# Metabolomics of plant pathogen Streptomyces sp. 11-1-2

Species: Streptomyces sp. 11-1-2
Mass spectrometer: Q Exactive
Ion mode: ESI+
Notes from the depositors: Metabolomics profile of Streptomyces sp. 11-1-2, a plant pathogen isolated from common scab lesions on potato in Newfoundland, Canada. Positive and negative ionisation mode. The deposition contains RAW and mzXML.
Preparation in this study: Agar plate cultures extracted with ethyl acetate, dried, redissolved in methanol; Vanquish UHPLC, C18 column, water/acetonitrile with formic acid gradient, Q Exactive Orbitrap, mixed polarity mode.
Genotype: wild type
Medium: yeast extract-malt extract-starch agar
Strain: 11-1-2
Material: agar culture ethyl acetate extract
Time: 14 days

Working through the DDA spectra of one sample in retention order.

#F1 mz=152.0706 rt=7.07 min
79.0549 <6> "C6H7+ loss of C2H3NO2"
82.0657 <11> "C5H8N+ loss of C3H2O2"
83.0498 <12> "C5H7O+ loss of C3H3NO"
96.0812 <14> "C6H10N+ loss of C2O2"
106.0656 <11> "C7H8N+ loss of CH2O2"
107.0495 <99> "C7H7O+ loss of CH3NO"
107.9601 <6>
109.0765 <4>
110.0604 <29> "C6H8NO+ loss of C2H2O"
124.0395 <6>
124.0759 <29> "C7H10NO+ loss of CO"
134.0602 <47> "C8H8NO+ loss of H2O"
152.0707 <100> "C8H10NO2+ (precursor)"
Call: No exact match. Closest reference: 3,4-dihydroxyphenylglycol, OCC(O)c1ccc(O)c(O)c1 ([M+H-H2O]+ 153.0546), shifted by -0.9840 (+HN -O). That gives C8H10NO2+. The scaffold is a hypothesis.

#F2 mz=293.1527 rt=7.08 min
84.0450 <8> "C4H6NO+"
86.0970 <38> "C5H12N+"
88.0399 <70> "C3H6NO2+"
116.0709 <9> "C5H10NO2+"
144.0654 <21> "C6H10NO3+"
163.0429 <14> "C6H11O3S+"
180.0689 <100> "C6H14NO3S+"
229.1547 <24> "C11H21N2O3+ loss of CH4OS"
293.1534 <31> "C12H25N2O4S+ (precursor)"
Call: Likely formula C12H24N2O4S ([M+H]+, ion C12H25N2O4S+). Class: Carboxylic acids and derivatives. Confidence 0.91.

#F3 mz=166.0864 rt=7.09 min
95.0497 <4> "C6H7O+ loss of C3H5NO"
103.0546 <5> "C8H7+ loss of CH5NO2"
107.0608 <54>
120.0810 <100> "C8H10N+ loss of CH2O2"
124.0871 <4>
138.0550 <21> "C7H8NO2+ loss of C2H4"
142.9671 <7>
166.0860 <15> "C9H12NO2+ (precursor)"
Call: Likely formula C9H11NO2 ([M+H]+, ion C9H12NO2+). Confidence 0.91.

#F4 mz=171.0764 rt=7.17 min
82.0657 <16> "C5H8N+ loss of C2H3NO3"
100.0761 <100> "C5H10NO+ loss of C2HNO2"
125.0235 <4> "C6H5O3+ loss of CH6N2"
143.0815 <17> "C6H11N2O2+ loss of CO"
144.0655 <7> "C6H10NO3+ loss of HCN"
171.0764 <34> "C7H11N2O3+ (precursor)"
Call: Likely formula C7H10N2O3 ([M+H]+, ion C7H11N2O3+). Confidence 0.86.
Structure candidates for C7H10N2O3 [M+H]+, most likely first: O=C1NC(=O)N2CCC(O)CC12 10%; none of these 90%

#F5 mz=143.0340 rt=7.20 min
72.0815 <22>
97.0765 <15>
100.0761 <8>
115.0869 <5>
120.0238 <5>
125.0235 <100> "C6H5O3+ loss of H2O"
143.0340 <57> "C6H7O4+ (precursor)"
Call: Likely formula C6H6O4 ([M+H]+, ion C6H7O4+). Confidence 0.93.

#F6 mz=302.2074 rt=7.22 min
72.0814 <12> "C4H10N+"
73.0848 <5>
84.0813 <5> "C5H10N+"
86.0970 <100> "C5H12N+"
87.1002 <46>
88.0398 <4> "C3H6NO2+"
94.9302 <5>
110.0718 <5> "C5H8N3+"
128.1073 <5> "C7H14NO+"
130.0652 <12> "C9H8N+"
144.0808 <28> "C10H10N+"
170.0600 <18>
185.1647 <7> "C10H21N2O+"
186.1686 <14>
189.1235 <5> "C8H17N2O3+"
190.1269 <7>
199.1807 <8> "C11H23N2O+"
200.1840 <26>
214.1631 <5>
228.1791 <12>
Call: Likely formula C14H27N3O4 ([M+H]+, ion C14H28N3O4+). Confidence 0.95.

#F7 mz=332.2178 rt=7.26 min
70.0659 <4> "C4H8N+"
72.0815 <57> "C4H10N+"
73.0847 <18>
86.0970 <100> "C5H12N+"
87.1003 <45>
102.0554 <8> "C4H8NO2+"
120.0657 <5> "C4H10NO3+"
173.0923 <6> "C7H13N2O3+"
174.0964 <5>
185.1649 <37> "C10H21N2O+"
186.1685 <65>
201.0746 <5>
201.1235 <5> "C9H17N2O3+"
202.1269 <7>
213.1601 <13> "C11H21N2O2+"
214.1631 <28>
243.1608 <6>
315.2106 <10>
Call: Likely formula C15H29N3O5 ([M+H]+, ion C15H30N3O5+). Confidence 0.97.

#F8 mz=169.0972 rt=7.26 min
70.0658 <11> "C4H8N+ loss of C4H5NO2"
80.0501 <4> "C5H6N+ loss of C3H7NO2"
85.0403 <5> "C3H5N2O+ loss of C5H8O"
108.0685 <5>
109.0763 <46> "C6H9N2+ loss of C2H4O2"
121.0762 <28> "C7H9N2+ loss of CH4O2"
125.0711 <31> "C6H9N2O+ loss of C2H4O"
133.0760 <13> "C8H9N2+ loss of 2 H2O"
151.0866 <100> "C8H11N2O+ loss of H2O"
169.0972 <72> "C8H13N2O2+ (precursor)"
Call: Likely formula C8H12N2O2 ([M+H]+, ion C8H13N2O2+). Class: Diazines. Confidence 0.96.
Structure candidates for C8H12N2O2 [M+H]+, most likely first: 2-[5-(2-hydroxyethyl)pyrazin-2-yl]ethanol, OCCc1cnc(CCO)cn1 12%; 2-[6-(2-hydroxyethyl)pyrazin-2-yl]ethanol, OCCc1cncc(CCO)n1 12%; 2-[3-(2-hydroxyethyl)pyrazin-2-yl]ethanol, OCCc1nccnc1CCO 4%; none of these 72%
